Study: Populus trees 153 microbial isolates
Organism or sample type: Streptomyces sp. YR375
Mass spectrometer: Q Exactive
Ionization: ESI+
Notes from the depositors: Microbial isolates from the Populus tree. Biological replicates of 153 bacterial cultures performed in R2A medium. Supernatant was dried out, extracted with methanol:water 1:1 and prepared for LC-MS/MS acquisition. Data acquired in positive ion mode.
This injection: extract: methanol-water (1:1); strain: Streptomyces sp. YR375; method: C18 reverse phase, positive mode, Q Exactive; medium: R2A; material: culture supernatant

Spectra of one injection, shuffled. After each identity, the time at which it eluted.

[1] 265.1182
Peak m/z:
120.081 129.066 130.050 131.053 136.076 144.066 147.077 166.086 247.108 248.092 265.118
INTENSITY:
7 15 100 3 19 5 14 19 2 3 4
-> C13H16N2O4, [M+H]+: Phenylacetylglutamine or an isomer (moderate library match). NC(=O)CCC(NC(=O)Cc1ccccc1)C(=O)O. (Organic acids and derivatives > Carboxylic acids and derivatives). Retention 1.8 min.
Peaks:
- 265.118 = C13H17N2O4+ (precursor)
- 248.092 = C13H14NO4+ (NH3 lost)
- 247.108 = C13H15N2O3+ (H2O lost)
- 147.077 = C5H11N2O3+
- 136.076 = C8H10NO+
- 130.050 = C5H8NO3+
- 129.066 = C5H9N2O2+

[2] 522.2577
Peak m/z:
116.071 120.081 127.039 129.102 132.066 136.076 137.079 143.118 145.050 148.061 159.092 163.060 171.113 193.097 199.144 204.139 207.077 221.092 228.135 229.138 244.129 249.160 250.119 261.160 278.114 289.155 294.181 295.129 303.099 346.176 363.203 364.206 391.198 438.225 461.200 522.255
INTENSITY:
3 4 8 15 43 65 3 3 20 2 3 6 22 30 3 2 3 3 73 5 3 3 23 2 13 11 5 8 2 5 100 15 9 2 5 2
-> C24H36N5O8+; most likely C24H35N5O8 as [M+H]+. No structure assigned. Confidence 0.97. Retention 1.7 min.
Peaks:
- 522.255 = C24H36N5O8+ (precursor)
- 391.198 = C19H27N4O5+
- 346.176 = C18H24N3O4+
- 295.129 = C14H19N2O5+
- 294.181 = C15H24N3O3+
- 289.155 = C16H21N2O3+
- 278.114 = C13H16N3O4+
- 250.119 = C12H16N3O3+
- 228.135 = C10H18N3O3+
- 193.097 = C10H13N2O2+
- 171.113 = C8H15N2O2+
- 163.060 = C6H11O5+
- 145.050 = C6H9O4+
- 136.076 = C8H10NO+
- 132.066 = C5H10NO3+
- 129.102 = C6H13N2O+
- 127.039 = C6H7O3+
- 120.081 = C8H10N+

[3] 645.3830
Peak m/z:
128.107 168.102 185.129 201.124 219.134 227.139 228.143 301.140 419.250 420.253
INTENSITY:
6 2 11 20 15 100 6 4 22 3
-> C29H53N6O10+; most likely C29H52N6O10 as [M+H]+. No structure assigned. Likely class: Fatty Acyls. Confidence 0.97. Retention 2.8 min.
Peaks:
- 419.250 = C18H35N4O7+
- 301.140 = C13H21N2O6+
- 227.139 = C11H19N2O3+
- 219.134 = C9H19N2O4+
- 201.124 = C9H17N2O3+
- 185.129 = C9H17N2O2+
- 128.107 = C7H14NO+
Possible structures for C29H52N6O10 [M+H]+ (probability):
- CC(=O)NCCCCCNC(=O)CCC(=O)N(O)CCCCCNC(=O)CCC(=O)N(O)CCCCCNC(=O)CCC(=O)O (in silico) 22%
- CC(=O)N(O)CCCCCNC(=O)CCC(=O)N(O)CCCCCNC(=O)CCC(=O)N(O)CCCCCNC(=O)CCC=O 5%
- something else 73%

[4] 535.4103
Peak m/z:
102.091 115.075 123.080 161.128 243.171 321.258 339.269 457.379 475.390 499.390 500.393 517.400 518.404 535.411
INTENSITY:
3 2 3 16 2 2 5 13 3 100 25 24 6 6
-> C31H55N2O5+; most likely C31H54N2O5 as [M+H]+. No structure assigned. Likely class: Steroids and steroid derivatives. Confidence 0.89. Retention 5.4 min.
Peaks:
- 535.411 = C31H55N2O5+ (precursor)
- 517.400 = C31H53N2O4+ (H2O lost)
- 499.390 = C31H51N2O3+ (2 H2O lost)
- 457.379 = C29H49N2O2+ (C2H6O3 lost)
- 161.128 = C7H17N2O2+
Possible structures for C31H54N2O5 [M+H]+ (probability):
- CC(=O)N(O)CCCCCNC(=O)CCC(C)C1CCC2C3C(O)CC4CC(O)CCC4(C)C3CCC12C (in silico) 6%
- CC(=O)N(O)CCCCCNC(=O)CCC(C)C1CCC2C3CCC4CC(O)CCC4(C)C3CC(O)C12C (in silico) 5%
- something else 89%

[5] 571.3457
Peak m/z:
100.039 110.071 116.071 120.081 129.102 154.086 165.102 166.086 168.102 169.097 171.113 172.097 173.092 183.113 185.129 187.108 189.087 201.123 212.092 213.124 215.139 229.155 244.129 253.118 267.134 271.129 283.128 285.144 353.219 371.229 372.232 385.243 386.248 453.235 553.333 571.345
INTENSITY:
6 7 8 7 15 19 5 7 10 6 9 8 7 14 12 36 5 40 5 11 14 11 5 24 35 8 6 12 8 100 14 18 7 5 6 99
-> C26H47N6O8+; most likely C26H46N6O8 as [M+H]+. No structure assigned. Likely class: Macrolactams. Confidence 0.96. Retention 2.6 min.
Peaks:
- 571.345 = C26H47N6O8+ (precursor)
- 553.333 = C26H45N6O7+ (H2O lost)
- 453.235 = C21H33N4O7+
- 371.229 = C17H31N4O5+
- 285.144 = C13H21N2O5+
- 283.128 = C13H19N2O5+
- 271.129 = C12H19N2O5+
- 267.134 = C13H19N2O4+
- 253.118 = C12H17N2O4+
- 244.129 = C10H18N3O4+
- 229.155 = C11H21N2O3+
- 215.139 = C10H19N2O3+
- 213.124 = C10H17N2O3+
- 212.092 = C10H14NO4+
- 201.123 = C9H17N2O3+
- 189.087 = C7H13N2O4+
- 187.108 = C8H15N2O3+
- 185.129 = C9H17N2O2+
- 183.113 = C9H15N2O2+
- 173.092 = C7H13N2O3+
- 172.097 = C8H14NO3+
- 171.113 = C8H15N2O2+
- 169.097 = C8H13N2O2+
- 168.102 = C9H14NO2+
- 166.086 = C9H12NO2+
- 165.102 = C9H13N2O+
- 154.086 = C8H12NO2+
- 129.102 = C6H13N2O+
- 120.081 = C8H10N+
- 116.071 = C5H10NO2+
- 110.071 = C5H8N3+
- 100.039 = C4H6NO2+

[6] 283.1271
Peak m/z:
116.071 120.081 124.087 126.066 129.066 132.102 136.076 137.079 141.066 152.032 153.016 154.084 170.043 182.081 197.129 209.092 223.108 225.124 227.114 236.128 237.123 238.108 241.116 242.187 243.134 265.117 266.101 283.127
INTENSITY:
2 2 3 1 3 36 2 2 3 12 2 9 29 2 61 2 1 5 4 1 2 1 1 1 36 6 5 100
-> C11H20N2NaO5+; most likely C11H20N2O5 as [M+Na]+. No structure assigned. Likely class: Carboxylic acids and derivatives. Confidence 0.99. Retention 0.7 min.
Peaks:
- 283.127 = C11H20N2NaO5+ (precursor)
- 266.101 = C11H17NNaO5+ (NH3 lost)
- 265.117 = C11H18N2NaO4+ (H2O lost)
- 243.134 = C11H19N2O4+ (HNaO lost)
- 225.124 = C11H17N2O3+ (H3NaO2 lost)
- 197.129 = C10H17N2O2+ (CH3NaO3 lost)
- 170.043 = C5H9NNaO4+
- 154.084 = C6H13NNaO2+
- 152.032 = C5H7NNaO3+
- 141.066 = C6H9N2O2+
- 132.102 = C6H14NO2+
- 129.066 = C5H9N2O2+

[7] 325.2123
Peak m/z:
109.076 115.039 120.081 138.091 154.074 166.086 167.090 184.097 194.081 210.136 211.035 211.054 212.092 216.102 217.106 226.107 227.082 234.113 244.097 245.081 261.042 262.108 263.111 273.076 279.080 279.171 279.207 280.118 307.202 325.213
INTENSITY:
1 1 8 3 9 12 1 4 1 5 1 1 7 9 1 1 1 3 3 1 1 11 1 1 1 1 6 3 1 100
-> Composition C17H29N2O4+; not identified further. Likely class: Carboxylic acids and derivatives. Confidence 0.95. Retention 3.3 min.
Peaks:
- 325.213 = C17H29N2O4+ (precursor)
- 307.202 = C17H27N2O3+ (H2O lost)
- 279.207 = C16H27N2O2+ (CH2O2 lost)
- 279.171 = C15H23N2O3+ (C2H6O lost)
- 226.107 = C11H16NO4+ (C6H13N lost)
- 212.092 = C10H14NO4+
- 210.136 = C11H18N2O2+•
- 194.081 = C10H12NO3+
- 184.097 = C9H14NO3+
- 166.086 = C9H12NO2+
- 154.074 = C7H10N2O2+•
- 138.091 = C8H12NO+
- 120.081 = C8H10N+
- 115.039 = C5H7O3+
- 109.076 = C6H9N2+

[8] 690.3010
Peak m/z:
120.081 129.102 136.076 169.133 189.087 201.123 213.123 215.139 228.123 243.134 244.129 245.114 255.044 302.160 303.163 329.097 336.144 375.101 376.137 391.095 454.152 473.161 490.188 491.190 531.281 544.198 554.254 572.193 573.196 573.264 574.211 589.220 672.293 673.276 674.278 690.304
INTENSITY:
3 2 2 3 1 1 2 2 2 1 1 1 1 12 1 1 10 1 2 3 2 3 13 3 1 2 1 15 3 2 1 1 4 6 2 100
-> Best formula C36H38F3N7O4 as [M+H]+; not identified further. Retention 2.9 min.
Peaks:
- 690.304 = C36H39F3N7O4+ (precursor)
- 673.276 = C36H36F3N6O4+ (NH3 lost)
- 672.293 = C36H37F3N7O3+ (H2O lost)
- 573.264 = C31H34FN6O4+
- 531.281 = C33H37F2N2O2+
- 336.144 = C16H17F3N5+
- 302.160 = C13H19F3N5+
- 244.129 = C10H18N3O4+
- 243.134 = C11H19N2O4+
- 228.123 = C11H18NO4+
- 215.139 = C10H19N2O3+
- 213.123 = C10H17N2O3+
- 201.123 = C9H17N2O3+
- 189.087 = C7H13N2O4+
- 169.133 = C9H17N2O+
- 136.076 = C8H10NO+
- 129.102 = C6H13N2O+
- 120.081 = C8H10N+

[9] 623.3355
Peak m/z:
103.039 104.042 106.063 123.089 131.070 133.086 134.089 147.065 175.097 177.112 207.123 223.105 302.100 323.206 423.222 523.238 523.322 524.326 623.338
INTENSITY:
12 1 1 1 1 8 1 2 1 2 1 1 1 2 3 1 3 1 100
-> C27H48N6NaO9+; most likely C27H48N6O9 as [M+Na]+. No structure assigned. Likely class: Macrolactams. Confidence 0.95. Retention 3.0 min.
Peaks:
- 623.338 = C27H48N6NaO9+ (precursor)
- 523.322 = C23H44N6NaO6+
- 523.238 = C22H36N4NaO9+
- 302.100 = C14H17NNaO5+
- 223.105 = C9H16N2NaO3+
- 207.123 = C9H19O5+
- 177.112 = C8H17O4+
- 175.097 = C8H15O4+
- 147.065 = C6H11O4+
- 133.086 = C6H13O3+
- 131.070 = C6H11O3+
- 123.089 = C5H12N2Na+
- 106.063 = C5H9NNa+
- 103.039 = C4H7O3+
Possible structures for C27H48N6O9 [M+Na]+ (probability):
- deferrioxamine E, O=C1CCC(O)=NCCCCCN(O)C(=O)CCC(O)=NCCCCCN(O)C(=O)CCC(O)=NCCCCCN1O 24%
- something else 76%

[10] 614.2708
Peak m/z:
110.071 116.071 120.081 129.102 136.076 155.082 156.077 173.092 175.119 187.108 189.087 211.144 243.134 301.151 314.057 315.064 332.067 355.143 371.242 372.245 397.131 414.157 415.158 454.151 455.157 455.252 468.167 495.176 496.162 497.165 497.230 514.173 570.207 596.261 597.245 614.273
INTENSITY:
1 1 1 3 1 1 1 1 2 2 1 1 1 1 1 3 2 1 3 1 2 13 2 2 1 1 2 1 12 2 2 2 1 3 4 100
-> Formula only (level 4): C32H38ClF2N5O3, [M+H]+. Retention 2.0 min.
Peaks:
- 614.273 = C32H39ClF2N5O3+ (precursor)
- 597.245 = C32H36ClF2N4O3+ (NH3 lost)
- 596.261 = C32H37ClF2N5O2+ (H2O lost)
- 570.207 = C29H31ClF2N5O3+ (C3H8 lost)
- 497.230 = C27H34ClN4O3+
- 495.176 = C27H26ClF2N4O+
- 468.167 = C28H27ClF2O2+•
- 454.151 = C25H23ClF2N3O+
- 414.157 = C22H25ClN3O3+
- 397.131 = C22H22ClN2O3+
- 371.242 = C24H31F2N+•
- 332.067 = C15H13ClN4O3+•
- 315.064 = C15H12ClN4O2+
- 301.151 = C18H19F2N2+
- 211.144 = C11H19N2O2+
- 187.108 = C8H15N2O3+
- 175.119 = C6H15N4O2+
- 173.092 = C7H13N2O3+
- 156.077 = C6H10N3O2+
- 155.082 = C7H11N2O2+
- 129.102 = C6H13N2O+
- 120.081 = C8H10N+
- 116.071 = C5H10NO2+
- 110.071 = C5H8N3+

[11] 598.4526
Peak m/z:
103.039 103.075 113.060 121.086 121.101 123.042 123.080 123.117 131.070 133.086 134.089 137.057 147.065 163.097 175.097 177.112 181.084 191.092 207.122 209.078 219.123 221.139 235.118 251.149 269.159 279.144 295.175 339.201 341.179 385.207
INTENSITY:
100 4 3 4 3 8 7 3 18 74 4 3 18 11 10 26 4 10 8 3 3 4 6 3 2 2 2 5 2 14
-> C30H64NO10+; most likely C30H60O10 as [M+NH4]+. No structure assigned. Confidence 0.90. Retention 8.2 min.
Peaks:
- 385.207 = C16H33O10+
- 339.201 = C15H31O8+
- 235.118 = C10H19O6+
- 207.122 = C9H19O5+
- 191.092 = C8H15O5+
- 177.112 = C8H17O4+
- 175.097 = C8H15O4+
- 163.097 = C7H15O4+
- 147.065 = C6H11O4+
- 133.086 = C6H13O3+
- 131.070 = C6H11O3+
- 123.080 = C8H11O+
- 103.075 = C5H11O2+
- 103.039 = C4H7O3+
Possible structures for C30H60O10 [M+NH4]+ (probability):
- CCCCCCCCCCCCCCOCCOCCOCCOCCOCCOCCOCCOCC(=O)O 13%
- CCCCCCCCCCCCCCOC(=O)COCCOCCOCCOCCOCCOCCOCCO (in silico) 6%
- CCCCCCCCCCOCCOCCOCCOCCOCCOCCOCCOCC(=O)OC(C)(C)C 5%
- something else 76%

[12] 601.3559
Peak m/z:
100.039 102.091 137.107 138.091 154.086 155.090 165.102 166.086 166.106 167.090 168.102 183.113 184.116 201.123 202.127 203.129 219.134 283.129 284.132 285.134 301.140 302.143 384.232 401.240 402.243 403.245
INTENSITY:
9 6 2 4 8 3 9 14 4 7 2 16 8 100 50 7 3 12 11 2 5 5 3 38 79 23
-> C27H49N6O9+; most likely C27H48N6O9 as [M+H]+. No structure assigned. Confidence 1.00. Retention 2.9 min.
Peaks:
- 401.240 = C18H33N4O6+
- 301.140 = C13H21N2O6+
- 283.129 = C13H19N2O5+
- 201.123 = C9H17N2O3+
- 183.113 = C9H15N2O2+
- 166.086 = C9H12NO2+
- 165.102 = C9H13N2O+
- 154.086 = C8H12NO2+
- 102.091 = C5H12NO+
- 100.039 = C4H6NO2+
Possible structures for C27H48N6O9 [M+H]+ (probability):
- deferrioxamine E, O=C1CCC(O)=NCCCCCN(O)C(=O)CCC(O)=NCCCCCN(O)C(=O)CCC(O)=NCCCCCN1O 23%
- something else 77%

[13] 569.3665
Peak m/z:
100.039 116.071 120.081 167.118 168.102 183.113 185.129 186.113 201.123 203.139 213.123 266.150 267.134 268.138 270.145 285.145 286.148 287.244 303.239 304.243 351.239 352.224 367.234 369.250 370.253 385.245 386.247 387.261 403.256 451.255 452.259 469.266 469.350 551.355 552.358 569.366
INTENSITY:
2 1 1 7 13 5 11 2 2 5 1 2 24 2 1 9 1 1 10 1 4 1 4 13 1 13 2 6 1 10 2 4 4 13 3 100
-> C27H49N6O7+; most likely C27H48N6O7 as [M+H]+. No structure assigned. Confidence 0.94. Retention 2.6 min.
Peaks:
- 569.366 = C27H49N6O7+ (precursor)
- 551.355 = C27H47N6O6+ (H2O lost)
- 469.350 = C23H45N6O4+
- 469.266 = C22H37N4O7+
- 451.255 = C22H35N4O6+
- 403.256 = C18H35N4O6+
- 387.261 = C18H35N4O5+
- 385.245 = C18H33N4O5+
- 369.250 = C18H33N4O4+
- 367.234 = C18H31N4O4+
- 352.224 = C18H30N3O4+
- 303.239 = C14H31N4O3+
- 287.244 = C14H31N4O2+
- 285.145 = C13H21N2O5+
- 270.145 = C12H20N3O4+
- 267.134 = C13H19N2O4+
- 266.150 = C13H20N3O3+
- 213.123 = C10H17N2O3+
- 203.139 = C9H19N2O3+
- 201.123 = C9H17N2O3+
- 186.113 = C9H16NO3+
- 185.129 = C9H17N2O2+
- 183.113 = C9H15N2O2+
- 168.102 = C9H14NO2+
- 167.118 = C9H15N2O+
- 120.081 = C8H10N+
- 116.071 = C5H10NO2+
- 100.039 = C4H6NO2+

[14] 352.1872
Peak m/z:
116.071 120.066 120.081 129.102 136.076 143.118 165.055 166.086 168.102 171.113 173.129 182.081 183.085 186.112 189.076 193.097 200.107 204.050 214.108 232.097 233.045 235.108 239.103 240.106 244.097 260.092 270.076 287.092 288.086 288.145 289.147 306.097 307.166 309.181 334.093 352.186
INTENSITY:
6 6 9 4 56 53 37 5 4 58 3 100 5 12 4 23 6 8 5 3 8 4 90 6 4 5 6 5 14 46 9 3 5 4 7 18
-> C17H26N3O5+; most likely C17H25N3O5 as [M+H]+. No structure assigned. Likely class: Polypeptides. Confidence 0.97. Retention 1.8 min.
Peaks:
- 352.186 = C17H26N3O5+ (precursor)
- 307.166 = C16H23N2O4+ (CH3NO lost)
- 260.092 = C14H14NO4+ (C3H12N2O lost)
- 239.103 = C11H15N2O4+
- 235.108 = C12H15N2O3+
- 214.108 = C10H16NO4+
- 200.107 = C13H14NO+
- 193.097 = C10H13N2O2+
- 186.112 = C9H16NO3+
- 182.081 = C9H12NO3+
- 171.113 = C8H15N2O2+
- 168.102 = C9H14NO2+
- 166.086 = C9H12NO2+
- 165.055 = C9H9O3+
- 143.118 = C7H15N2O+
- 136.076 = C8H10NO+
- 129.102 = C6H13N2O+
- 120.081 = C8H10N+
- 120.066 = C4H10NO3+
- 116.071 = C5H10NO2+

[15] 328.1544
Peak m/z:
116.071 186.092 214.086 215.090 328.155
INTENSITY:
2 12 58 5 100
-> C19H22NO4+; most likely C19H21NO4 as [M+H]+. No structure assigned. Confidence 0.74. Retention 3.7 min.
Peaks:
- 328.155 = C19H22NO4+ (precursor)
- 214.086 = C13H12NO2+
- 186.092 = C12H12NO+

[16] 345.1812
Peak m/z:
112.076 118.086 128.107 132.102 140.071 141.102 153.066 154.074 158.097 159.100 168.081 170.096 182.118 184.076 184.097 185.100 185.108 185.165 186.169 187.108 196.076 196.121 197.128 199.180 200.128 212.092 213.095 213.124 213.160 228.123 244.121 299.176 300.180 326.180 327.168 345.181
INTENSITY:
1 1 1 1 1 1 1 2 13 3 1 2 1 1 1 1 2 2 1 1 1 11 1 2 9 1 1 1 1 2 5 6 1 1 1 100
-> C19H25N2O4+; most likely C19H24N2O4 as [M+H]+. No structure assigned. Confidence 0.82. Retention 3.2 min.
Peaks:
- 345.181 = C19H25N2O4+ (precursor)
- 299.176 = C18H23N2O2+ (CH2O2 lost)
- 244.121 = C14H16N2O2+•
- 228.123 = C11H18NO4+
- 213.160 = C11H21N2O2+
- 213.124 = C10H17N2O3+
- 212.092 = C10H14NO4+
- 200.128 = C10H18NO3+
- 197.128 = C10H17N2O2+
- 196.121 = C10H16N2O2+•
- 196.076 = C13H10NO+
- 187.108 = C8H15N2O3+
- 185.108 = C12H13N2+
- 184.097 = C9H14NO3+
- 184.076 = C12H10NO+
- 182.118 = C10H16NO2+
- 170.096 = C12H12N+
- 168.081 = C12H10N+
- 158.097 = C11H12N+
- 154.074 = C7H10N2O2+•
- 153.066 = C7H9N2O2+
- 141.102 = C7H13N2O+
- 140.071 = C7H10NO2+
- 132.102 = C6H14NO2+
- 128.107 = C7H14NO+
- 118.086 = C5H12NO2+
- 112.076 = C6H10NO+

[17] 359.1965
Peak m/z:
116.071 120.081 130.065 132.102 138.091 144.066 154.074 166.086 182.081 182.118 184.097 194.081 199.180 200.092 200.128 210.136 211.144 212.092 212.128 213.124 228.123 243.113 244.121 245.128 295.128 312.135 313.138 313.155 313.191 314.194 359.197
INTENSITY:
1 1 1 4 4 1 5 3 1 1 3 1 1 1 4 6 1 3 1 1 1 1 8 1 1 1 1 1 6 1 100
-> C20H27N2O4+; most likely C20H26N2O4 as [M+H]+. No structure assigned. Confidence 0.90. Retention 3.6 min.
Peaks:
- 359.197 = C20H27N2O4+ (precursor)
- 313.191 = C19H25N2O2+ (CH2O2 lost)
- 313.155 = C18H21N2O3+ (C2H6O lost)
- 245.128 = C14H17N2O2+
- 244.121 = C14H16N2O2+•
- 243.113 = C14H15N2O2+
- 228.123 = C11H18NO4+
- 213.124 = C10H17N2O3+
- 212.128 = C11H18NO3+
- 212.092 = C10H14NO4+
- 211.144 = C11H19N2O2+
- 210.136 = C11H18N2O2+•
- 200.128 = C10H18NO3+
- 200.092 = C9H14NO4+
- 194.081 = C10H12NO3+
- 184.097 = C9H14NO3+
- 182.118 = C10H16NO2+
- 182.081 = C9H12NO3+
- 166.086 = C9H12NO2+
- 154.074 = C7H10N2O2+•
- 144.066 = C6H10NO3+
- 138.091 = C8H12NO+
- 132.102 = C6H14NO2+
- 130.065 = C9H8N+
- 120.081 = C8H10N+
- 116.071 = C5H10NO2+

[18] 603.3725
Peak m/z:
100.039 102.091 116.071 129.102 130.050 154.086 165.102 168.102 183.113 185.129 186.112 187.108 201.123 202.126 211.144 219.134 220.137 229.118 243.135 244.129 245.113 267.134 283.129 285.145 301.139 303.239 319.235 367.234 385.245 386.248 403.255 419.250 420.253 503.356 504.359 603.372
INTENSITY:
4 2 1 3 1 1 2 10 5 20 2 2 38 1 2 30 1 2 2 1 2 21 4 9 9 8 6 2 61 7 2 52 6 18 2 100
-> C27H51N6O9+; most likely C27H50N6O9 as [M+H]+. No structure assigned. Confidence 0.99. Retention 2.2 min.
Peaks:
- 603.372 = C27H51N6O9+ (precursor)
- 503.356 = C23H47N6O6+
- 419.250 = C18H35N4O7+
- 319.235 = C14H31N4O4+
- 303.239 = C14H31N4O3+
- 301.139 = C13H21N2O6+
- 285.145 = C13H21N2O5+
- 283.129 = C13H19N2O5+
- 267.134 = C13H19N2O4+
- 219.134 = C9H19N2O4+
- 201.123 = C9H17N2O3+
- 185.129 = C9H17N2O2+
- 183.113 = C9H15N2O2+
- 168.102 = C9H14NO2+
- 129.102 = C6H13N2O+
- 100.039 = C4H6NO2+
Possible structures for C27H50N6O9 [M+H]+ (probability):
- NCCCCCNC(=O)CCC(=O)N(O)CCCCCNC(=O)CCC(=O)N(O)CCCCCNC(=O)CCC(=O)O (in silico) 12%
- something else 88%

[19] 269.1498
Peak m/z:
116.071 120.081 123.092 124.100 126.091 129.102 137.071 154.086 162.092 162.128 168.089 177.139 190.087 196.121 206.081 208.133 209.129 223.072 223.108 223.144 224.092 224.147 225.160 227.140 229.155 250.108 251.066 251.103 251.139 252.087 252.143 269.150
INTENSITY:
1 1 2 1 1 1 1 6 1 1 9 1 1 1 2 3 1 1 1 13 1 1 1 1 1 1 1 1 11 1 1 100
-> C13H21N2O4+; most likely C13H20N2O4 as [M+H]+. No structure assigned. Confidence 0.83. Retention 2.0 min.
Peaks:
- 269.150 = C13H21N2O4+ (precursor)
- 251.139 = C13H19N2O3+ (H2O lost)
- 227.140 = C11H19N2O3+ (C2H2O lost)
- 225.160 = C12H21N2O2+ (CO2 lost)
- 224.092 = C11H14NO4+ (C2H7N lost)
- 223.144 = C12H19N2O2+ (CH2O2 lost)
- 223.108 = C11H15N2O3+ (C2H6O lost)
- 209.129 = C11H17N2O2+ (C2H4O2 lost)
- 208.133 = C12H18NO2+ (CH3NO2 lost)
- 206.081 = C11H12NO3+ (C2H9NO lost)
- 190.087 = C11H12NO2+ (C2H9NO2 lost)
- 177.139 = C11H17N2+ (C2H4O4 lost)
- 168.089 = C8H12N2O2+•
- 162.128 = C11H16N+
- 162.092 = C10H12NO+
- 154.086 = C8H12NO2+
- 137.071 = C7H9N2O+
- 129.102 = C6H13N2O+
- 126.091 = C7H12NO+
- 123.092 = C7H11N2+
- 120.081 = C8H10N+
- 116.071 = C5H10NO2+

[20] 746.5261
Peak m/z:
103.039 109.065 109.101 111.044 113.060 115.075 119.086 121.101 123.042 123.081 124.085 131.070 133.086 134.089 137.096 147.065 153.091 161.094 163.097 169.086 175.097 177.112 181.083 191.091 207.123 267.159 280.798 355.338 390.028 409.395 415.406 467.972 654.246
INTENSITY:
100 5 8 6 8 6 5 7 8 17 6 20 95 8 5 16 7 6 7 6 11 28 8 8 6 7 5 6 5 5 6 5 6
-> C36H76NO14+; most likely C36H72O14 as [M+NH4]+. No structure assigned. Likely class: Carboxylic acids and derivatives. Confidence 0.93. Retention 7.7 min.
Peaks:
- 267.159 = C15H23O4+
- 207.123 = C9H19O5+
- 191.091 = C8H15O5+
- 177.112 = C8H17O4+
- 175.097 = C8H15O4+
- 169.086 = C9H13O3+
- 163.097 = C7H15O4+
- 153.091 = C9H13O2+
- 147.065 = C6H11O4+
- 137.096 = C9H13O+
- 133.086 = C6H13O3+
- 131.070 = C6H11O3+
- 123.081 = C8H11O+
- 121.101 = C9H13+
- 119.086 = C9H11+
- 115.075 = C6H11O2+
- 113.060 = C6H9O2+
- 111.044 = C6H7O2+
- 109.101 = C8H13+
- 109.065 = C7H9O+
- 103.039 = C4H7O3+
Possible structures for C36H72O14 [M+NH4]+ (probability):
- CCCCCCCCCCCCOCCOCCOCCOCCOCCOCCOCCOCCOCCOCCOCCOCC(=O)O 20%
- CCCCCCCCOCCOCCOCCOCCOCCOCCOCCOCCOCCOCCOCCOCC(=O)OC(C)(C)C 19%
- something else 61%

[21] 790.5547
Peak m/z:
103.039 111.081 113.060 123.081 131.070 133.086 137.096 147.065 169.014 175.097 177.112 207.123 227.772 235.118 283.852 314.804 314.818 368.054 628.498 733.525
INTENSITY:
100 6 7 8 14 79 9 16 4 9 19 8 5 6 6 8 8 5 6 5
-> C38H80NO15+; most likely C38H76O15 as [M+NH4]+. No structure assigned. Confidence 0.91. Retention 7.7 min.
Peaks:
- 235.118 = C10H19O6+
- 207.123 = C9H19O5+
- 177.112 = C8H17O4+
- 175.097 = C8H15O4+
- 147.065 = C6H11O4+
- 137.096 = C9H13O+
- 133.086 = C6H13O3+
- 131.070 = C6H11O3+
- 123.081 = C8H11O+
- 113.060 = C6H9O2+
- 111.081 = C7H11O+
- 103.039 = C4H7O3+
Possible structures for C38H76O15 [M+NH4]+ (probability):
- CCCCCCCCOCCOCCOCCOCCOCCOCCOCCOCCOCCOCCOCCOCCOCC(=O)OC(C)(C)C 10%
- CCCCCCCCCCCCOCCOCCOCCOCCOCCOCCOCCOCCOCCOCCOCCOCCOCC(=O)O 4%
- something else 86%
